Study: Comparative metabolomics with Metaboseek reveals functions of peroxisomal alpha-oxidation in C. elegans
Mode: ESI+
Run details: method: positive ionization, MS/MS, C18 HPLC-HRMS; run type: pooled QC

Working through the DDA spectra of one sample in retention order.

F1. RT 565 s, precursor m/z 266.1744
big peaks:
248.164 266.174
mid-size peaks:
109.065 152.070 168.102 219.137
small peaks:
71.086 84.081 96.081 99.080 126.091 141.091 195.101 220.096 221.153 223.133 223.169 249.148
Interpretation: Composition C15H24NO3+; not identified further. Estimated probability 1.00.
Fragment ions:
- 266.174 = precursor
- 249.148 = C15H21O3+ (NH3 lost)
- 248.164 = C15H22NO2+ (H2O lost)
- 223.169 = C14H23O2+ (HNCO lost)
- 221.153 = C14H21O2+ (CH3NO lost)
- 219.137 = C14H19O2+ (CH5NO lost)
- 195.101 = C11H15O3+ (C4H9N lost)
- 168.102 = C9H14NO2+ (C6H10O lost)
- 152.070 = C8H10NO2+ (C7H14O lost)
- 141.091 = C8H13O2+ (C7H11NO lost)
- 126.091 = C7H12NO+ (C8H12O2 lost)
- 109.065 = C7H9O+ (C8H15NO2 lost)
- 99.080 = C6H11O+ (C9H13NO2 lost)
- 96.081 = C6H10N+ (C9H14O3 lost)
- 84.081 = C5H10N+ (C10H14O3 lost)

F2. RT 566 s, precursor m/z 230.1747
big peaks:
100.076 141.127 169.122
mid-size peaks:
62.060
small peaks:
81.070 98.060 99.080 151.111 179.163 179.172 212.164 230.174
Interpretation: Likely formula C12H23NO3 ([M+H]+, ion C12H24NO3+). Estimated probability 0.95.
Fragment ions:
- 230.174 = precursor
- 212.164 = C12H22NO2+ (H2O lost)
- 169.122 = C10H17O2+ (C2H7NO lost)
- 141.127 = C9H17O+ (C3H7NO2 lost)
- 100.076 = C5H10NO+ (C7H14O2 lost)
- 99.080 = C6H11O+ (C6H13NO2 lost)
- 62.060 = C2H8NO+ (C10H16O2 lost)

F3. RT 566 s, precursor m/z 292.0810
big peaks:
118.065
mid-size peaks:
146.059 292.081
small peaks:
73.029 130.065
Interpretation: Likely formula C14H13NO6 ([M+H]+, ion C14H14NO6+). Estimated probability 0.74.
Fragment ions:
- 292.081 = precursor
- 146.059 = C9H8NO+ (C5H6O5 lost)
- 118.065 = C8H8N+ (C6H6O6 lost)
- 73.029 = C3H5O2+
Possible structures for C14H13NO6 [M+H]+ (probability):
- 2-hydroxy-2-(1H-indol-3-ylmethyl)-4-oxopentanedioic acid, O=C(O)C(=O)CC(O)(Cc1c[nH]c2ccccc12)C(=O)O, p=0.42
- not listed, p=0.58

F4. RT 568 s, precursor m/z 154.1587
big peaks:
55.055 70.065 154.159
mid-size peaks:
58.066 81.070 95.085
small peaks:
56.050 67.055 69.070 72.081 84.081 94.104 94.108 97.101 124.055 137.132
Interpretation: Composition C10H20N+; not identified further. Possibly formed in the source. Estimated probability 0.99.
Fragment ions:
- 154.159 = precursor
- 137.132 = C10H17+ (NH3 lost)
- 97.101 = C7H13+ (C3H7N lost)
- 95.085 = C7H11+ (C3H9N lost)
- 84.081 = C5H10N+ (C5H10 lost)
- 81.070 = C6H9+ (C4H11N lost)
- 72.081 = C4H10N+ (C6H10 lost)
- 70.065 = C4H8N+ (C6H12 lost)
- 69.070 = C5H9+ (C5H11N lost)
- 67.055 = C5H7+ (C5H13N lost)
- 58.066 = C3H8N+ (C7H12 lost)
- 56.050 = C3H6N+ (C7H14 lost)
- 55.055 = C4H7+ (C6H13N lost)

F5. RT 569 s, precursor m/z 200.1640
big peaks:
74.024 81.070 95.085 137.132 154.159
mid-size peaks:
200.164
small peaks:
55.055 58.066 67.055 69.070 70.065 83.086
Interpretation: Level 3: related to the [M+H-H2O]+ ion of 2-amino-3-hydroxynonanoic acid, CCCCCCC(O)C(N)C(=O)O, with +C2H4 (+28.0313 Da). Ion formula C11H22NO2+. Treat the relationship as a lead only.
Fragment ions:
- 200.164 = precursor
- 154.159 = C10H20N+ (CH2O2 lost)
- 137.132 = C10H17+ (CH5NO2 lost)
- 95.085 = C7H11+ (C4H11NO2 lost)
- 83.086 = C6H11+ (C5H11NO2 lost)
- 81.070 = C6H9+ (C5H13NO2 lost)
- 74.024 = C2H4NO2+ (C9H18 lost)
- 70.065 = C4H8N+ (C7H14O2 lost)
- 69.070 = C5H9+ (C6H13NO2 lost)
- 67.055 = C5H7+ (C6H15NO2 lost)
- 58.066 = C3H8N+ (C8H14O2 lost)
- 55.055 = C4H7+ (C7H15NO2 lost)

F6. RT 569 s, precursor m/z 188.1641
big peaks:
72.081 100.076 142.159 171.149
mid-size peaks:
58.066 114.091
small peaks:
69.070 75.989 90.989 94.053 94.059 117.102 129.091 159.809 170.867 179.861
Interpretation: Likely formula C10H21NO2 ([M+H]+, ion C10H22NO2+). Class: Carboxylic acids and derivatives. Estimated probability 0.96.
Fragment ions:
- 142.159 = C9H20N+ (CH2O2 lost)
- 129.091 = C7H13O2+ (C3H9N lost)
- 114.091 = C6H12NO+ (C4H10O lost)
- 100.076 = C5H10NO+ (C5H12O lost)
- 72.081 = C4H10N+ (C6H12O2 lost)
- 69.070 = C5H9+ (C5H13NO2 lost)
- 58.066 = C3H8N+ (C7H14O2 lost)

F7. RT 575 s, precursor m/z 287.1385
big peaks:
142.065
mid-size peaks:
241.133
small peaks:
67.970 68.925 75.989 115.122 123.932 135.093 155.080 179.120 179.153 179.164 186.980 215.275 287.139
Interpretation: Likely formula C16H18N2O3 ([M+H]+, ion C16H19N2O3+). Estimated probability 0.94.
Fragment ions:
- 287.139 = precursor
- 241.133 = C15H17N2O+ (CH2O2 lost)
- 155.080 = C7H11N2O2+ (C9H8O lost)
- 142.065 = C10H8N+ (C6H11NO3 lost)

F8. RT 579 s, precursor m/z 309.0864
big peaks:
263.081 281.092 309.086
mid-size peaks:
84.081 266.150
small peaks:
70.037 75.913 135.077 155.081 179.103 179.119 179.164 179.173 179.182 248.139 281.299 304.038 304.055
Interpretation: Likely formula C17H12N2O4 ([M+H]+, ion C17H13N2O4+). Estimated probability 0.92.
Fragment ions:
- 309.086 = precursor
- 281.092 = C16H13N2O3+ (CO lost)
- 263.081 = C16H11N2O2+ (CH2O2 lost)
Possible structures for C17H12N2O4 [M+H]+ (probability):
- Flazin, O=C(O)c1cc2c([nH]c3ccccc32)c(-c2ccc(CO)o2)n1, p=0.41
- not listed, p=0.59

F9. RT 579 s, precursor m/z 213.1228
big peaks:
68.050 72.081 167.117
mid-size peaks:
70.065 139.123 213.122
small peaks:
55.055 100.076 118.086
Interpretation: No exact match. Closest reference: Pyroglutamylvaline, CC(C)C(NC(=O)C1CCC(=O)N1)C(=O)O ([M+H]+ 229.1183), shifted by -15.9949 (-O). Formula C10H16N2O3, [M+H]+. Most simply one oxygen fewer (a deoxy form), position undetermined. Treat the relationship as a lead only.
Fragment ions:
- 213.122 = precursor
- 167.117 = C9H15N2O+ (CH2O2 lost)
- 139.123 = C8H15N2+ (C2H2O3 lost)
- 118.086 = C5H12NO2+ (C5H5NO lost)
- 100.076 = C5H10NO+ (C5H7NO2 lost)
- 72.081 = C4H10N+ (C6H7NO3 lost)
- 70.065 = C4H8N+ (C6H9NO3 lost)
- 68.050 = C4H6N+ (C6H11NO3 lost)
- 55.055 = C4H7+ (C6H10N2O3 lost)

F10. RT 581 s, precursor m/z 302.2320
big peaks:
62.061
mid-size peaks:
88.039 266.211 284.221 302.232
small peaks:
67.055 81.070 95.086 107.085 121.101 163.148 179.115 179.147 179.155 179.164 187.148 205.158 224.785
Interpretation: Likely formula C16H31NO4 ([M+H]+, ion C16H32NO4+). Estimated probability 0.93.
Fragment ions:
- 302.232 = precursor
- 284.221 = C16H30NO3+ (H2O lost)
- 266.211 = C16H28NO2+ (2 H2O lost)
- 205.158 = C14H21O+ (C2H11NO3 lost)
- 163.148 = C12H19+ (C4H13NO4 lost)
- 121.101 = C9H13+ (C7H19NO4 lost)
- 95.086 = C7H11+
- 88.039 = C3H6NO2+
- 81.070 = C6H9+
- 67.055 = C5H7+
- 62.061 = C2H8NO+

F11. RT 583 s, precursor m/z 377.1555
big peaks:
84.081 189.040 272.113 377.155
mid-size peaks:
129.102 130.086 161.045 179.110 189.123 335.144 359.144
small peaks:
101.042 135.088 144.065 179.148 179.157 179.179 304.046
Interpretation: Likely formula C16H28N2O4S2 ([M+H]+, ion C16H29N2O4S2+). Estimated probability 0.95.
Fragment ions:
- 377.155 = precursor
- 272.113 = C13H22NOS2+ (C3H7NO3 lost)
- 189.123 = C8H17N2O3+ (C8H12OS2 lost)
- 189.040 = C8H13OS2+ (C8H16N2O3 lost)
- 179.179 = C13H23+ (C3H6N2O4S2 lost)
- 179.110 = C8H19O2S+ (C8H10N2O2S lost)
- 161.045 = C7H13S2+
- 144.065 = C6H10NO3+
- 130.086 = C6H12NO2+
- 129.102 = C6H13N2O+
- 101.042 = C5H9S+
- 84.081 = C5H10N+
Possible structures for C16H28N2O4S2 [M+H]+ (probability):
- CC(=O)NC(CCCCNC(=O)CCCCC1CCSS1)C(=O)O (in silico), p=0.22
- not listed, p=0.78

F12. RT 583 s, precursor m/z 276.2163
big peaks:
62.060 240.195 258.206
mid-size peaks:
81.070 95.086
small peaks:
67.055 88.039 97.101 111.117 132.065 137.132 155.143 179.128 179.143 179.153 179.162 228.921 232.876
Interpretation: Likely formula C14H29NO4 ([M+H]+, ion C14H30NO4+). Estimated probability 0.95.
Fragment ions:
- 258.206 = C14H28NO3+ (H2O lost)
- 240.195 = C14H26NO2+ (2 H2O lost)
- 179.143 = C12H19O+ (C2H11NO3 lost)
- 155.143 = C10H19O+ (C4H11NO3 lost)
- 137.132 = C10H17+ (C4H13NO4 lost)
- 132.065 = C5H10NO3+ (C9H20O lost)
- 97.101 = C7H13+ (C7H17NO4 lost)
- 95.086 = C7H11+ (C7H19NO4 lost)
- 88.039 = C3H6NO2+ (C11H24O2 lost)
- 81.070 = C6H9+ (C8H21NO4 lost)
- 67.055 = C5H7+
- 62.060 = C2H8NO+

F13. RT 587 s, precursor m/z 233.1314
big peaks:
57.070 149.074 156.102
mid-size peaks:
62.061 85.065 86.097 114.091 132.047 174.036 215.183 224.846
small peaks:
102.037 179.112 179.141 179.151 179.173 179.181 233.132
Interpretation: Likely formula C10H20N2O2S ([M+H]+, ion C10H21N2O2S+). Estimated probability 0.94.
Fragment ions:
- 233.132 = precursor
- 156.102 = C8H14NO2+ (C2H7NS lost)
- 149.074 = C5H13N2OS+ (C5H8O lost)
- 132.047 = C5H10NOS+ (C5H11NO lost)
- 114.091 = C6H12NO+ (C4H9NOS lost)
- 102.037 = C4H8NS+ (C6H13NO2 lost)
- 86.097 = C5H12N+ (C5H9NO2S lost)
- 85.065 = C5H9O+ (C5H12N2OS lost)
- 62.061 = C2H8NO+ (C8H13NOS lost)
- 57.070 = C4H9+ (C6H12N2O2S lost)
Possible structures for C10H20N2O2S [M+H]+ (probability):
- CCC(C)C(=O)NCCC(=O)NCCS (in silico), p=0.15
- not listed, p=0.85

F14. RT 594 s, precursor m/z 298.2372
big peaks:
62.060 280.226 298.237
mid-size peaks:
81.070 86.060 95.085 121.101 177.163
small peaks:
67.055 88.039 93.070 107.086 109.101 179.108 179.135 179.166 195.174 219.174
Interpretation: Composition C17H32NO3+; not identified further. Estimated probability 1.00.
Fragment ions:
- 298.237 = precursor
- 280.226 = C17H30NO2+ (H2O lost)
- 219.174 = C15H23O+ (C2H9NO2 lost)
- 195.174 = C13H23O+ (C4H9NO2 lost)
- 177.163 = C13H21+ (C4H11NO3 lost)
- 121.101 = C9H13+ (C8H19NO3 lost)
- 109.101 = C8H13+ (C9H19NO3 lost)
- 107.086 = C8H11+ (C9H21NO3 lost)
- 95.085 = C7H11+
- 93.070 = C7H9+
- 88.039 = C3H6NO2+
- 86.060 = C4H8NO+
- 81.070 = C6H9+
- 67.055 = C5H7+
- 62.060 = C2H8NO+

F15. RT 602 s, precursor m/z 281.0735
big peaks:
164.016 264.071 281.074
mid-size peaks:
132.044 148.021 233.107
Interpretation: Likely formula C16H12N2OS ([M+H]+, ion C16H13N2OS+). Estimated probability 0.98.
Fragment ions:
- 281.074 = precursor
- 264.071 = C16H12N2S+•
- 233.107 = C16H13N2+ (OS lost)
- 164.016 = C8H6NOS+ (C8H7N lost)
- 148.021 = C8H6NS+ (C8H7NO lost)
- 132.044 = C8H6NO+ (C8H7NS lost)
Possible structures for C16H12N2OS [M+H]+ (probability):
- 3-(1H-indol-3-ylsulfinyl)-1H-indole, O=S(c1c[nH]c2ccccc12)c1c[nH]c2ccccc12, p=0.34
- 2-(1H-indol-2-ylsulfinyl)-1H-indole, O=S(c1cc2ccccc2[nH]1)c1cc2ccccc2[nH]1, p=0.10
- not listed, p=0.56

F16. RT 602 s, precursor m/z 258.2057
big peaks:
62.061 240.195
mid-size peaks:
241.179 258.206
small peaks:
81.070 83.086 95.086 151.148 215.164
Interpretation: Likely formula C14H27NO3 ([M+H]+, ion C14H28NO3+). Class: Organonitrogen compounds. Estimated probability 0.99.
Fragment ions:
- 258.206 = precursor
- 241.179 = C14H25O3+ (NH3 lost)
- 240.195 = C14H26NO2+ (H2O lost)
- 215.164 = C12H23O3+ (C2H5N lost)
- 151.148 = C11H19+ (C3H9NO3 lost)
- 95.086 = C7H11+ (C7H17NO3 lost)
- 62.061 = C2H8NO+ (C12H20O2 lost)
Possible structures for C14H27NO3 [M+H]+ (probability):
- CCC(=O)CCCCCCCCC(=O)NCCO (in silico), p=0.15
- CC(=O)CCCCCCCCCC(=O)NCCO (in silico), p=0.04
- not listed, p=0.81

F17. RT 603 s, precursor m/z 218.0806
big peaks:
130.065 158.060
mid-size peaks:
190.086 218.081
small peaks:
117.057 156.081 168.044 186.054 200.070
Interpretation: Composition C12H12NO3+; not identified further. Class: Indoles and derivatives. Estimated probability 1.00.
Fragment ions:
- 218.081 = precursor
- 200.070 = C12H10NO2+ (H2O lost)
- 190.086 = C11H12NO2+ (CO lost)
- 186.054 = C11H8NO2+ (CH4O lost)
- 168.044 = C11H6NO+ (CH6O2 lost)
- 158.060 = C10H8NO+ (C2H4O2 lost)
- 130.065 = C9H8N+ (C3H4O3 lost)

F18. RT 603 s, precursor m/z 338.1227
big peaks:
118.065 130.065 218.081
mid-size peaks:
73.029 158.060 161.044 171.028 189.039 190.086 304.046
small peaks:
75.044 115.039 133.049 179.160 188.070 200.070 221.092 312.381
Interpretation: Likely formula C16H19NO7 ([M+H]+, ion C16H20NO7+). Estimated probability 0.95.
Fragment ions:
- 218.081 = C12H12NO3+ (C4H8O4 lost)
- 200.070 = C12H10NO2+ (C4H10O5 lost)
- 190.086 = C11H12NO2+ (C5H8O5 lost)
- 189.039 = C7H9O6+ (C9H11NO lost)
- 188.070 = C11H10NO2+ (C5H10O5 lost)
- 171.028 = C7H7O5+ (C9H13NO2 lost)
- 161.044 = C6H9O5+ (C10H11NO2 lost)
- 158.060 = C10H8NO+ (C6H12O6 lost)
- 133.049 = C5H9O4+
- 130.065 = C9H8N+
- 118.065 = C8H8N+
- 115.039 = C5H7O3+
- 75.044 = C3H7O2+
- 73.029 = C3H5O2+

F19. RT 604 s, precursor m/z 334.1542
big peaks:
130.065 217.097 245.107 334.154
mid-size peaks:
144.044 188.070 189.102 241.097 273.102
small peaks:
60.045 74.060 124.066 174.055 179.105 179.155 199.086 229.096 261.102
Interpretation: Likely formula C20H19N3O2 ([M+H]+, ion C20H20N3O2+). Class: Indoles and derivatives. Estimated probability 0.96.
Fragment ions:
- 334.154 = precursor
- 273.102 = C18H13N2O+ (C2H7NO lost)
- 245.107 = C17H13N2+ (C3H7NO2 lost)
- 241.097 = C14H13N2O2+ (C6H7N lost)
- 229.096 = C13H13N2O2+ (C7H7N lost)
- 217.097 = C12H13N2O2+ (C8H7N lost)
- 199.086 = C12H11N2O+ (C8H9NO lost)
- 189.102 = C11H13N2O+ (C9H7NO lost)
- 188.070 = C11H10NO2+ (C9H10N2 lost)
- 174.055 = C10H8NO2+ (C10H12N2 lost)
- 144.044 = C9H6NO+ (C11H14N2O lost)
- 130.065 = C9H8N+
- 60.045 = C2H6NO+

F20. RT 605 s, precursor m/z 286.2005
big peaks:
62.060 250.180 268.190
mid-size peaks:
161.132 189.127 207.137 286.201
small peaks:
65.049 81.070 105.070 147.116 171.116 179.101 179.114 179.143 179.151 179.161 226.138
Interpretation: Composition C15H28NO4+; not identified further. Estimated probability 1.00.
Fragment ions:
- 286.201 = precursor
- 268.190 = C15H26NO3+ (H2O lost)
- 250.180 = C15H24NO2+ (2 H2O lost)
- 207.137 = C13H19O2+ (C2H9NO2 lost)
- 189.127 = C13H17O+ (C2H11NO3 lost)
- 179.143 = C12H19O+ (C3H9NO3 lost)
- 171.116 = C13H15+ (C2H13NO4 lost)
- 161.132 = C12H17+ (C3H11NO4 lost)
- 147.116 = C11H15+ (C4H13NO4 lost)
- 105.070 = C8H9+ (C7H19NO4 lost)
- 81.070 = C6H9+
- 62.060 = C2H8NO+

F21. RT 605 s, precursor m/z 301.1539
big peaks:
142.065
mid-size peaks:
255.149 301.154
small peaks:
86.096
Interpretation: Likely formula C17H20N2O3 ([M+H]+, ion C17H21N2O3+). Estimated probability 0.92.
Fragment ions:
- 301.154 = precursor
- 255.149 = C16H19N2O+ (CH2O2 lost)
- 142.065 = C10H8N+ (C7H13NO3 lost)

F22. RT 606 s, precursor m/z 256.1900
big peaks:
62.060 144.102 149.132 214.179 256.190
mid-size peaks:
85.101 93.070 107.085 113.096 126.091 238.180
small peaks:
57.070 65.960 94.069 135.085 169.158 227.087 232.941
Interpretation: Composition C14H26NO3+; not identified further. Estimated probability 0.98.
Fragment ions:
- 256.190 = precursor
- 238.180 = C14H24NO2+ (H2O lost)
- 214.179 = C12H24NO2+ (C2H2O lost)
- 169.158 = C11H21O+ (C3H5NO2 lost)
- 149.132 = C11H17+ (C3H9NO3 lost)
- 144.102 = C7H14NO2+ (C7H12O lost)
- 126.091 = C7H12NO+ (C7H14O2 lost)
- 113.096 = C7H13O+ (C7H13NO2 lost)
- 107.085 = C8H11+ (C6H15NO3 lost)
- 93.070 = C7H9+ (C7H17NO3 lost)
- 85.101 = C6H13+ (C8H13NO3 lost)
- 62.060 = C2H8NO+ (C12H18O2 lost)
- 57.070 = C4H9+ (C10H17NO3 lost)

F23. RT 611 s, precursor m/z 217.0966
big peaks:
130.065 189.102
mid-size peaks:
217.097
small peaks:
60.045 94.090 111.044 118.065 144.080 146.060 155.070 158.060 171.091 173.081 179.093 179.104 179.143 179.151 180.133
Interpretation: Likely formula C12H12N2O2 ([M+H]+, ion C12H13N2O2+). Estimated probability 0.99.
Fragment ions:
- 217.097 = precursor
- 189.102 = C11H13N2O+ (CO lost)
- 171.091 = C11H11N2+ (CH2O2 lost)
- 158.060 = C10H8NO+ (C2H5NO lost)
- 146.060 = C9H8NO+ (C3H5NO lost)
- 144.080 = C10H10N+ (C2H3NO2 lost)
- 130.065 = C9H8N+ (C3H5NO2 lost)
- 118.065 = C8H8N+ (C4H5NO2 lost)
- 111.044 = C6H7O2+ (C6H6N2 lost)
- 60.045 = C2H6NO+ (C10H7NO lost)

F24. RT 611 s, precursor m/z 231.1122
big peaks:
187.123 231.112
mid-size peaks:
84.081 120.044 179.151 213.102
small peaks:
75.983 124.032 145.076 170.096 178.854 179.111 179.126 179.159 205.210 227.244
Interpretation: Likely formula C13H14N2O2 ([M+H]+, ion C13H15N2O2+). Estimated probability 0.90.
Fragment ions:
- 231.112 = precursor
- 213.102 = C13H13N2O+ (H2O lost)
- 187.123 = C12H15N2+ (CO2 lost)
- 170.096 = C12H12N+ (CH3NO2 lost)
- 145.076 = C9H9N2+ (C4H6O2 lost)
- 120.044 = C7H6NO+ (C6H9NO lost)
- 84.081 = C5H10N+ (C8H5NO2 lost)
Possible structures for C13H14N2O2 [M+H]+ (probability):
- Cc1cc(C(=O)O)c(C)n1Cc1ccncc1, p=0.24
- not listed, p=0.76

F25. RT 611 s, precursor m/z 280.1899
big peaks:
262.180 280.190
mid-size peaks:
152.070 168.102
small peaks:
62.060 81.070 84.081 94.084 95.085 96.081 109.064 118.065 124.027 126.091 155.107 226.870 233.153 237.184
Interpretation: Likely formula C16H25NO3 ([M+H]+, ion C16H26NO3+). Estimated probability 0.93.
Fragment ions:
- 280.190 = precursor
- 262.180 = C16H24NO2+ (H2O lost)
- 237.184 = C15H25O2+ (HNCO lost)
- 233.153 = C15H21O2+ (CH5NO lost)
- 168.102 = C9H14NO2+ (C7H12O lost)
- 155.107 = C9H15O2+ (C7H11NO lost)
- 152.070 = C8H10NO2+ (C8H16O lost)
- 126.091 = C7H12NO+ (C9H14O2 lost)
- 118.065 = C8H8N+ (C8H18O3 lost)
- 109.064 = C7H9O+ (C9H17NO2 lost)
- 96.081 = C6H10N+ (C10H16O3 lost)
- 95.085 = C7H11+ (C9H15NO3 lost)
- 84.081 = C5H10N+ (C11H16O3 lost)
- 81.070 = C6H9+ (C10H17NO3 lost)
- 62.060 = C2H8NO+

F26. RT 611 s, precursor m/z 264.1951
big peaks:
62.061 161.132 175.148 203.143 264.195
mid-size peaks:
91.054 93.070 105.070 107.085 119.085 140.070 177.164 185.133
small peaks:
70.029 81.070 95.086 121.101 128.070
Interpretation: Lipid: NAE 14:4 (C16H25NO2, [M+H]+).
Fragment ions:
- 264.195 = precursor
- 203.143 = C14H19O+ (C2H7NO lost)
- 185.133 = C14H17+ (C2H9NO2 lost)
- 177.164 = C13H21+ (C3H5NO2 lost)
- 175.148 = C13H19+ (C3H7NO2 lost)
- 161.132 = C12H17+ (C4H9NO2 lost)
- 140.070 = C7H10NO2+ (C9H16 lost)
- 128.070 = C6H10NO2+ (C10H16 lost)
- 121.101 = C9H13+ (C7H13NO2 lost)
- 119.085 = C9H11+ (C7H15NO2 lost)
- 107.085 = C8H11+ (C8H15NO2 lost)
- 105.070 = C8H9+ (C8H17NO2 lost)
- 95.086 = C7H11+ (C9H15NO2 lost)
- 93.070 = C7H9+ (C9H17NO2 lost)
- 91.054 = C7H7+ (C9H19NO2 lost)
- 81.070 = C6H9+ (C10H17NO2 lost)
- 70.029 = C3H4NO+ (C13H22O lost)
- 62.061 = C2H8NO+

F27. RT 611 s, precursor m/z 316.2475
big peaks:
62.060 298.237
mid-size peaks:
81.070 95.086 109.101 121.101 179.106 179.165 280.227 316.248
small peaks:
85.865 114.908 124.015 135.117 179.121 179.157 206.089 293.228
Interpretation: Composition C17H34NO4+; not identified further. Estimated probability 0.97.
Fragment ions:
- 316.248 = precursor
- 298.237 = C17H32NO3+ (H2O lost)
- 280.227 = C17H30NO2+ (2 H2O lost)
- 135.117 = C10H15+ (C7H19NO4 lost)
- 121.101 = C9H13+ (C8H21NO4 lost)
- 109.101 = C8H13+
- 95.086 = C7H11+
- 81.070 = C6H9+
- 62.060 = C2H8NO+

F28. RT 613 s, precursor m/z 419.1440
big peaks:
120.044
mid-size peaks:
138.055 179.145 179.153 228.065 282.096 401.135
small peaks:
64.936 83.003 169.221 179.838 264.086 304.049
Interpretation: No annotation.

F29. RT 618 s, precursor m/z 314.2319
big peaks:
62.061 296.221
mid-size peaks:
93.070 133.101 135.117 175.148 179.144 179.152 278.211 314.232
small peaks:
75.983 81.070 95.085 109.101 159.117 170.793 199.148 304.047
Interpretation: Composition C17H32NO4+; not identified further. Estimated probability 1.00.
Fragment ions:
- 314.232 = precursor
- 296.221 = C17H30NO3+ (H2O lost)
- 278.211 = C17H28NO2+ (2 H2O lost)
- 199.148 = C15H19+ (C2H13NO4 lost)
- 159.117 = C12H15+ (C5H17NO4 lost)
- 135.117 = C10H15+ (C7H17NO4 lost)
- 133.101 = C10H13+ (C7H19NO4 lost)
- 109.101 = C8H13+
- 95.085 = C7H11+
- 93.070 = C7H9+
- 81.070 = C6H9+
- 62.061 = C2H8NO+
